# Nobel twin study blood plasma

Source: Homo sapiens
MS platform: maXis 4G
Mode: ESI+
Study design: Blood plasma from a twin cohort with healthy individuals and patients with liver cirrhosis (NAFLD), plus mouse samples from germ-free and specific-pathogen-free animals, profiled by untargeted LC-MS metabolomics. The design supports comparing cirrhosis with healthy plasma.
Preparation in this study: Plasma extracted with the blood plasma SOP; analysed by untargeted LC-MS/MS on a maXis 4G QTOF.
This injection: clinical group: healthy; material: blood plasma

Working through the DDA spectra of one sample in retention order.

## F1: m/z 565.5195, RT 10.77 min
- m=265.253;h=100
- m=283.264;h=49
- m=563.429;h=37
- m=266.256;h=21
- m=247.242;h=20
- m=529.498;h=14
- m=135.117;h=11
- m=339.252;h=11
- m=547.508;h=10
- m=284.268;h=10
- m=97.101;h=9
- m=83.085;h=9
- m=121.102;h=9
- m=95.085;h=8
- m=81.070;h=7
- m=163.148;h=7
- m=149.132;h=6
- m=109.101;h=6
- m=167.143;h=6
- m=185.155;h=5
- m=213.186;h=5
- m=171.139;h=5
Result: The ion is C36H69O4+. Likely class: Fatty Acyls. Estimated probability 1.00.
Assigned peaks: 81.070 = C6H9+; 83.085 = C6H11+; 95.085 = C7H11+; 97.101 = C7H13+; 109.101 = C8H13+; 121.102 = C9H13+; 135.117 = C10H15+; 149.132 = C11H17+; 163.148 = C12H19+; 167.143 = C11H19O+; 171.139 = C10H19O2+; 185.155 = C11H21O2+; 247.242 = C18H31+; 265.253 = C18H33O+; 283.264 = C18H35O2+; 529.498 = C36H65O2+; 547.508 = C36H67O3+

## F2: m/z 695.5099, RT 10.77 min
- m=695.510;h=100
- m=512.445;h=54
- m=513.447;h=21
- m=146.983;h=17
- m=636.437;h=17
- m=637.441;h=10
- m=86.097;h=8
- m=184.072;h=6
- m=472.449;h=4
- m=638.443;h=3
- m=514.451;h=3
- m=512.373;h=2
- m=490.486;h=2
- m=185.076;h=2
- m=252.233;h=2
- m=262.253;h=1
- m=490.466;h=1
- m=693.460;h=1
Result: Likely formula C37H73N2O6P ([M+Na]+, ion C37H73N2NaO6P+). Likely class: Sphingolipids. Estimated probability 0.97.
Assigned peaks: 86.097 = C5H12N+; 146.983 = C2H5NaO4P+; 472.449 = C30H59NNaO+; 636.437 = C34H64NNaO6P+; 695.510 = precursor

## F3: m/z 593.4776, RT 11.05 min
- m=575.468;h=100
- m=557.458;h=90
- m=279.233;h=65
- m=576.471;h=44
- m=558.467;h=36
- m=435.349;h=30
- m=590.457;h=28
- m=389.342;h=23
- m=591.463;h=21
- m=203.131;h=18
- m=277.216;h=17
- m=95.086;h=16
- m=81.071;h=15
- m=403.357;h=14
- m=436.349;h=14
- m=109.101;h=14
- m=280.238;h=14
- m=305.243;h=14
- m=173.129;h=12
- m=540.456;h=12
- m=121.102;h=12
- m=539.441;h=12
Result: The ion is C36H65O6+. Estimated probability 0.95.
Assigned peaks: 95.086 = C7H11+; 109.101 = C8H13+; 121.102 = C9H13+; 277.216 = C18H29O2+; 279.233 = C18H31O2+; 389.342 = C26H45O2+; 403.357 = C27H47O2+; 435.349 = C27H47O4+; 540.456 = C36H60O3+•; 557.458 = C36H61O4+; 575.468 = C36H63O5+

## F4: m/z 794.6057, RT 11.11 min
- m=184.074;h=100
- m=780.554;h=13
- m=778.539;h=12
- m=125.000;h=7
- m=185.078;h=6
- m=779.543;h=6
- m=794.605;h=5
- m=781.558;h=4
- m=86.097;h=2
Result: [M+H]+ of PC O-38:5, C46H84NO7P (rule-based lipid annotation).
Assigned peaks: 125.000 = C2H6O4P+; 184.074 = C5H15NO4P+; 794.605 = precursor

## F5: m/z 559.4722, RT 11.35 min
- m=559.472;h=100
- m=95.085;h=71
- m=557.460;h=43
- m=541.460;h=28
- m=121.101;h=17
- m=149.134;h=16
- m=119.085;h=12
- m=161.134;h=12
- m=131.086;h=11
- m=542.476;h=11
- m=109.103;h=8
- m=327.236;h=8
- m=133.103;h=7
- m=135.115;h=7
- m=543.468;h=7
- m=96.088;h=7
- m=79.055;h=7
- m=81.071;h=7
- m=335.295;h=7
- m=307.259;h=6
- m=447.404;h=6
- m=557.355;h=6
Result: The ion is C36H63O4+. Estimated probability 0.93.
Assigned peaks: 79.055 = C6H7+; 81.071 = C6H9+; 95.085 = C7H11+; 119.085 = C9H11+; 121.101 = C9H13+; 131.086 = C10H11+; 335.295 = C22H39O2+; 541.460 = C36H61O3+; 559.472 = precursor

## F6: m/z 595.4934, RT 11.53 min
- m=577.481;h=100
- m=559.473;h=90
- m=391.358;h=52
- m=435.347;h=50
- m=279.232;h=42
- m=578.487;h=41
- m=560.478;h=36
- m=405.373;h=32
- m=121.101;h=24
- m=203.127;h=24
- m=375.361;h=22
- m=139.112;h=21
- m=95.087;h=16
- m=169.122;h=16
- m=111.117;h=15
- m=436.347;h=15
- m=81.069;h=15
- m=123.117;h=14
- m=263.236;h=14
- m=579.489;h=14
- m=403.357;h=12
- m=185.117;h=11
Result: Likely formula C36H66O6 ([M+H]+, ion C36H67O6+). Estimated probability 0.82.
Assigned peaks: 81.069 = C6H9+; 111.117 = C8H15+; 121.101 = C9H13+; 123.117 = C9H15+; 139.112 = C9H15O+; 169.122 = C10H17O2+; 185.117 = C10H17O3+; 203.127 = C10H19O4+; 263.236 = C18H31O+; 279.232 = C18H31O2+; 375.361 = C26H47O+; 391.358 = C26H47O2+; 403.357 = C27H47O2+; 405.373 = C27H49O2+; 435.347 = C27H47O4+; 559.473 = C36H63O4+; 577.481 = C36H65O5+

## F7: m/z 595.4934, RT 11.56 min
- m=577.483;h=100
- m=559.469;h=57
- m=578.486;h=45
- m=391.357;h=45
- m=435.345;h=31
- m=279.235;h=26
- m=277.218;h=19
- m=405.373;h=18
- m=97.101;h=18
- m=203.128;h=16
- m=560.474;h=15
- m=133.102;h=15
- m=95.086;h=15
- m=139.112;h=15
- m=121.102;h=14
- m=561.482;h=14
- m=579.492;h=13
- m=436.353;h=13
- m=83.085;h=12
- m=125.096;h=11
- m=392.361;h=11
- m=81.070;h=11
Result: The ion is C36H67O6+. Estimated probability 0.91.
Assigned peaks: 81.070 = C6H9+; 83.085 = C6H11+; 95.086 = C7H11+; 97.101 = C7H13+; 121.102 = C9H13+; 125.096 = C8H13O+; 133.102 = C10H13+; 139.112 = C9H15O+; 203.128 = C10H19O4+; 391.357 = C26H47O2+; 405.373 = C27H49O2+; 577.483 = C36H65O5+

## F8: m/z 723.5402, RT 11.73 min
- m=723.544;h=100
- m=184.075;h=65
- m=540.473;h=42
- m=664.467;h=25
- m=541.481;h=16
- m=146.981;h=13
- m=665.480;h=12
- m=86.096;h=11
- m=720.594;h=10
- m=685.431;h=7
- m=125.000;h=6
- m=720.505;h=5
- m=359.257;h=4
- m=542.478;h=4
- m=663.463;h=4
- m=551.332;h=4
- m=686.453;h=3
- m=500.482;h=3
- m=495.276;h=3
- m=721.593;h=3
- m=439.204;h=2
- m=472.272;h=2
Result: The ion is C39H77N2NaO6P+. Likely class: Sphingolipids. Estimated probability 0.99.
Assigned peaks: 86.096 = C5H12N+; 664.467 = C36H68NNaO6P+; 723.544 = precursor

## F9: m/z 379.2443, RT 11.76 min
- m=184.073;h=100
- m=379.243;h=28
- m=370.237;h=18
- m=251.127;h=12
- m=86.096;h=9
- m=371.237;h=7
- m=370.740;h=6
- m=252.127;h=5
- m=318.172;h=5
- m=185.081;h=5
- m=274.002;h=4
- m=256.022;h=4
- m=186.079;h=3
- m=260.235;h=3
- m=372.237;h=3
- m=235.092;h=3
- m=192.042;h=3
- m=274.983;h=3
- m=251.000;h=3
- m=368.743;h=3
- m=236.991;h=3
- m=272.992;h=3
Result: Unassigned.

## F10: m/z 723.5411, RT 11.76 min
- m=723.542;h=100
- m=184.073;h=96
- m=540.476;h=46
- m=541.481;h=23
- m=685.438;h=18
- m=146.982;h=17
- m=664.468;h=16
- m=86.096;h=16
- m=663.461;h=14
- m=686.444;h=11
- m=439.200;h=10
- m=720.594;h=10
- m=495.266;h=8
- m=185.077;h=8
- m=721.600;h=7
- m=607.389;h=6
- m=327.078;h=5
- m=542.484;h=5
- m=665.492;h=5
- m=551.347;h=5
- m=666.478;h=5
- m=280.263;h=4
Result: The ion is C39H77N2NaO6P+. Estimated probability 0.94.
Assigned peaks: 86.096 = C5H12N+; 146.982 = C2H5NaO4P+; 551.347 = C29H53NaO6P+; 664.468 = C36H68NNaO6P+; 723.542 = precursor

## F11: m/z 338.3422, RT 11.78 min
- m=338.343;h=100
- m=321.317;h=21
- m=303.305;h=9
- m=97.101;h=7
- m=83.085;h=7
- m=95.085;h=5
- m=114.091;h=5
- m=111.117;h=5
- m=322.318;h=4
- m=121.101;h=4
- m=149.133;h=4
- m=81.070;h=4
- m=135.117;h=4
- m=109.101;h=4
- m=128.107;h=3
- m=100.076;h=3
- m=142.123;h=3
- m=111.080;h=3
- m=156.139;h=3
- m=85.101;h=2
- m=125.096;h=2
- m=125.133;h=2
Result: FA 22:1 amide, C22H43NO, [M+H]+ (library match). Class: fatty acid amide.
Assigned peaks: 81.070 = C6H9+; 83.085 = C6H11+; 85.101 = C6H13+; 95.085 = C7H11+; 97.101 = C7H13+; 100.076 = C5H10NO+; 109.101 = C8H13+; 111.080 = C7H11O+; 111.117 = C8H15+; 114.091 = C6H12NO+; 121.101 = C9H13+; 125.096 = C8H13O+; 125.133 = C9H17+; 128.107 = C7H14NO+; 135.117 = C10H15+; 142.123 = C8H16NO+; 149.133 = C11H17+; 156.139 = C9H18NO+; 303.305 = C22H39+; 338.343 = precursor

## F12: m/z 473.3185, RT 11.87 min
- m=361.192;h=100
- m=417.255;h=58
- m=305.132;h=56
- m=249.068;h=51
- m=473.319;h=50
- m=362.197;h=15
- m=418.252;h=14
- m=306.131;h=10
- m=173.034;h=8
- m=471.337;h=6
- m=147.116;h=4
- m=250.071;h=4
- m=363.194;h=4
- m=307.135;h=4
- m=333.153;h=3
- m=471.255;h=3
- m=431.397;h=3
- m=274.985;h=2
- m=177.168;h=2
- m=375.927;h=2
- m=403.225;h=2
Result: Likely formula C29H45O3P ([M+H]+, ion C29H46O3P+). Likely class: Benzene and substituted derivatives. Estimated probability 0.92.
Ranked candidates for C29H45O3P [M+H]+: 25% CC(C)(C)c1ccc(OP(C)(=O)Oc2ccc(C(C)(C)C)cc2C(C)(C)C)c(C(C)(C)C)c1; 14% bis(2,4-ditert-butylphenyl) methyl phosphite, COP(Oc1ccc(C(C)(C)C)cc1C(C)(C)C)Oc1ccc(C(C)(C)C)cc1C(C)(C)C; 11% Cc1cc(C(C)(C)C)c(OP(O)Oc2ccc(C(C)(C)C)cc2C(C)(C)C)c(C(C)(C)C)c1; 50% not listed
Assigned peaks: 249.068 = C13H14O3P+; 361.192 = C21H30O3P+; 417.255 = C25H38O3P+; 473.319 = precursor

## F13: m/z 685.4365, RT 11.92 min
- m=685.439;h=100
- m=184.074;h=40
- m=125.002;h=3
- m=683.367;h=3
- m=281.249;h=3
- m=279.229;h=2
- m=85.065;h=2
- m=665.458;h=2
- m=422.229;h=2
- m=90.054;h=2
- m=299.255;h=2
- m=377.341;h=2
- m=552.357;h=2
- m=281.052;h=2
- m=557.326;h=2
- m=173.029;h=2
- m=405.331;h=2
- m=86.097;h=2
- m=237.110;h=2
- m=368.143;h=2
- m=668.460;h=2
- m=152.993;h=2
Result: Unassigned.

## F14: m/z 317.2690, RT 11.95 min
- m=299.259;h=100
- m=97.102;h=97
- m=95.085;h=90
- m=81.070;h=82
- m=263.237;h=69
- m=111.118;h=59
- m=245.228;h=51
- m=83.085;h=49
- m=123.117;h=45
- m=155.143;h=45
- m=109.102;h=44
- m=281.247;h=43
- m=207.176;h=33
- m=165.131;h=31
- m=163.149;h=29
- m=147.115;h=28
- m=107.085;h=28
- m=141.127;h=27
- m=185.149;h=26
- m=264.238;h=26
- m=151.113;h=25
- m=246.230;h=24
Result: The ion is C18H37O4+. Likely class: Fatty Acyls. Estimated probability 1.00.
Assigned peaks: 81.070 = C6H9+; 83.085 = C6H11+; 95.085 = C7H11+; 97.102 = C7H13+; 109.102 = C8H13+; 111.118 = C8H15+; 123.117 = C9H15+; 141.127 = C9H17O+; 151.113 = C10H15O+; 155.143 = C10H19O+; 163.149 = C12H19+; 263.237 = C18H31O+; 281.247 = C18H33O2+; 299.259 = C18H35O3+

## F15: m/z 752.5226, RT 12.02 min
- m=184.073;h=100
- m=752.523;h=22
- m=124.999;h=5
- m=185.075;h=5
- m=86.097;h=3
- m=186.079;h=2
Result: Fragments are those of a phosphatidylcholine. Mass fits PC 34:5, C42H74NO8P, as [M+H]+.
Assigned peaks: 124.999 = C2H6O4P+; 184.073 = C5H15NO4P+; 752.523 = precursor

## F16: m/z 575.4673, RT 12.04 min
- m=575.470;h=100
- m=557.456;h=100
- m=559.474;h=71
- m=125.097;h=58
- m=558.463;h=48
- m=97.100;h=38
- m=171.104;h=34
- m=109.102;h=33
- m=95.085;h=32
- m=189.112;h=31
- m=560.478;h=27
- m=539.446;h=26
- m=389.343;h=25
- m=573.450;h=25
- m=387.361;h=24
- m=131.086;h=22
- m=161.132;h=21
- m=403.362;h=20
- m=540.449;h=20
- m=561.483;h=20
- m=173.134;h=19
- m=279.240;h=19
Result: The ion is C36H63O5+. Estimated probability 0.92.
Assigned peaks: 95.085 = C7H11+; 97.100 = C7H13+; 109.102 = C8H13+; 125.097 = C8H13O+; 131.086 = C10H11+; 161.132 = C12H17+; 189.112 = C9H17O4+; 389.343 = C26H45O2+; 539.446 = C36H59O3+; 557.456 = C36H61O4+; 558.463 = C36H62O4+•; 575.470 = precursor

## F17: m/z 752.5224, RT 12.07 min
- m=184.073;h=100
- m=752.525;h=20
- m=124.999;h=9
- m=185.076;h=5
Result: Fragments are those of a phosphatidylcholine. Mass fits PC 34:5, C42H74NO8P, as [M+H]+.
Assigned peaks: 124.999 = C2H6O4P+; 184.073 = C5H15NO4P+; 752.525 = precursor

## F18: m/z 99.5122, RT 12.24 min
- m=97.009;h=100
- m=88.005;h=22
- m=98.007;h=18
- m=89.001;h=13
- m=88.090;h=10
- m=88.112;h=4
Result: Not annotated.

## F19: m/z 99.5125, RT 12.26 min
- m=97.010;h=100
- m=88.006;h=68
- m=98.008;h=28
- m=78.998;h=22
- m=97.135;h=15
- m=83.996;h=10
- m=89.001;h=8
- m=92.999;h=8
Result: No annotation.

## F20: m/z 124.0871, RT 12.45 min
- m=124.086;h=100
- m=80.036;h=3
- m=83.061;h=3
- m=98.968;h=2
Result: The ion is C6H10N3+. Estimated probability 0.96.
Assigned peaks: 80.036 = C4H4N2+•; 83.061 = C4H7N2+; 124.086 = precursor

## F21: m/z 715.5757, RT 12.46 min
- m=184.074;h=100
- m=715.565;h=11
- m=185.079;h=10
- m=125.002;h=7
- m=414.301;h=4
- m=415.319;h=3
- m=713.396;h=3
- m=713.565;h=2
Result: Level 3: SM 35:2;O2 | C40H79N2O6P | [M+H]+.
Assigned peaks: 184.074 = C5H15NO4P+

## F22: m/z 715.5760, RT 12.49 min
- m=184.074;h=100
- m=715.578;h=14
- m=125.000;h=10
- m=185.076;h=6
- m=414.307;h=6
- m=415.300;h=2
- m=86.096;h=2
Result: sphingomyelin; SM 35:2;O2; C40H79N2O6P; [M+H]+.
Assigned peaks: 125.000 = C2H6O4P+; 184.074 = C5H15NO4P+; 715.578 = precursor

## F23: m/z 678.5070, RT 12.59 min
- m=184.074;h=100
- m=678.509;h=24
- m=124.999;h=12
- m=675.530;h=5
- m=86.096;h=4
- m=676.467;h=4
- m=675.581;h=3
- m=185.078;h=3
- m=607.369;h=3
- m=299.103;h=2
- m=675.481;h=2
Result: Fragments are those of a phosphatidylcholine. Mass fits PC 28:0, C36H72NO8P, as [M+H]+.
Assigned peaks: 124.999 = C2H6O4P+; 184.074 = C5H15NO4P+; 678.509 = precursor

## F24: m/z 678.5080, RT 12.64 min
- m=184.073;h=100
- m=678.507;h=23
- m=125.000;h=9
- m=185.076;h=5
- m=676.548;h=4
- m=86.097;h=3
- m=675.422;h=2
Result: Level 3: PC 28:0 | C36H72NO8P | [M+H]+.
Assigned peaks: 125.000 = C2H6O4P+; 184.073 = C5H15NO4P+; 678.507 = precursor

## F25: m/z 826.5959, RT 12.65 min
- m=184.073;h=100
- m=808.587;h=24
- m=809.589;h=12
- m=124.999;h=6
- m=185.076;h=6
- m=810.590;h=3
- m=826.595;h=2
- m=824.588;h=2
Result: Lipid PC 38:4;O (C46H84NO9P, [M+H]+); chains and positions are not fixed. Estimated probability 0.95.
Assigned peaks: 124.999 = C2H6O4P+; 184.073 = C5H15NO4P+; 808.587 = C46H83NO8P+
